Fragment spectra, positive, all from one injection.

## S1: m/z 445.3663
445.366   0.37 <C29H49O3+ precursor>
429.371   1.00
427.353   0.03
417.372   0.03
411.363   0.02
401.342   0.03
345.277   0.01
307.298   0.06 <C21H39O+>
289.288   0.05 <C21H37+>
289.215   0.02
285.221   0.01
247.171   0.01
233.153   0.01
219.138   0.04
205.122   0.04 <C13H17O2+>
201.123   0.02
193.087   0.03
191.106   0.05 <C12H15O2+>
189.126   0.02
177.092   0.04
175.110   0.02
173.096   0.01
165.090   0.27 <C10H13O2+>
165.055   0.02
163.148   0.02
163.111   0.05 <C11H15O+>
151.073   0.02
149.132   0.02
149.096   0.04
139.075   0.12 <C8H11O2+>
137.097   0.02
135.115   0.02
123.118   0.01
121.100   0.01
71.089   0.01
57.073   0.01
Result: Precursor ion composition C29H49O3+; no structure assigned. RT = 7.0 min

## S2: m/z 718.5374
577.519   1.00 <C37H69O4+>
184.073   0.12 <C5H15NO4P+>
Result: The ion is C39H77NO8P+. Likely class: Glycerophospholipids. RT = 6.9 min

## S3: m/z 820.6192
820.623   1.00 <C48H87NO7P+ precursor>
817.991   0.01
813.608   0.01
812.608   0.02
811.605   0.02
810.599   0.10
809.652   0.31
809.574   0.02
808.585   0.01
791.644   0.01
787.603   0.01
786.603   0.02
762.588   0.01
750.510   0.01
626.519   0.01
184.073   0.30 <C5H15NO4P+>
Result: Lipid: PC O-40:6 (C48H86NO7P, [M+H]+). RT = 7.0 min

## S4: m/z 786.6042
784.081   0.31
748.585   0.02
603.532   0.05 <C39H71O4+>
524.368   0.09 <C26H55NO7P+>
506.356   0.03
502.327   0.04
185.166   0.06
185.064   0.08
184.958   0.07
184.862   0.03
184.072   1.00 <C5H15NO4P+>
125.000   0.09 <C2H6O4P+>
86.097   0.04
Result: The ion is C44H85NO8P+. Likely class: Glycerophospholipids. RT = 7.1 min

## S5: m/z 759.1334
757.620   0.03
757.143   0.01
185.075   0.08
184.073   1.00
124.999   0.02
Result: No annotation. RT = 6.9 min

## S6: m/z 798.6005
798.602   1.00 <C45H85NO8P+ precursor>
787.607   0.01
786.601   0.02
770.605   0.39 <C44H85NO7P+ (loss of CO)>
629.541   0.04
628.536   0.01
627.533   0.01
184.073   0.27 <C5H15NO4P+>
Result: The ion is C45H85NO8P+. Likely class: Glycerophospholipids. RT = 7.0 min

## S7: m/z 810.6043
810.597   1.00 <C46H85NO8P+ precursor>
808.006   0.05
786.598   0.02
524.370   0.01
185.166   0.01
185.069   0.01
184.960   0.02
184.864   0.01
184.850   0.01
184.073   0.40 <C5H15NO4P+>
124.999   0.02 <C2H6O4P+>
86.097   0.01
Result: C46H85NO8P+; most likely C46H84NO8P as [M+H]+. No structure assigned. Likely class: Glycerophospholipids. RT = 7.1 min

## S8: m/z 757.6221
757.619   1.00 <C43H86N2O6P+ precursor>
755.195   0.01
745.594   0.12
744.587   0.03
739.610   0.01
184.073   0.37 <C5H15NO4P+>
Result: [M+H]+ of SM 38:2;O2, C43H85N2O6P (rule-based lipid annotation). RT = 6.9 min

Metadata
Sample metadata: run type: pooled QC
Project: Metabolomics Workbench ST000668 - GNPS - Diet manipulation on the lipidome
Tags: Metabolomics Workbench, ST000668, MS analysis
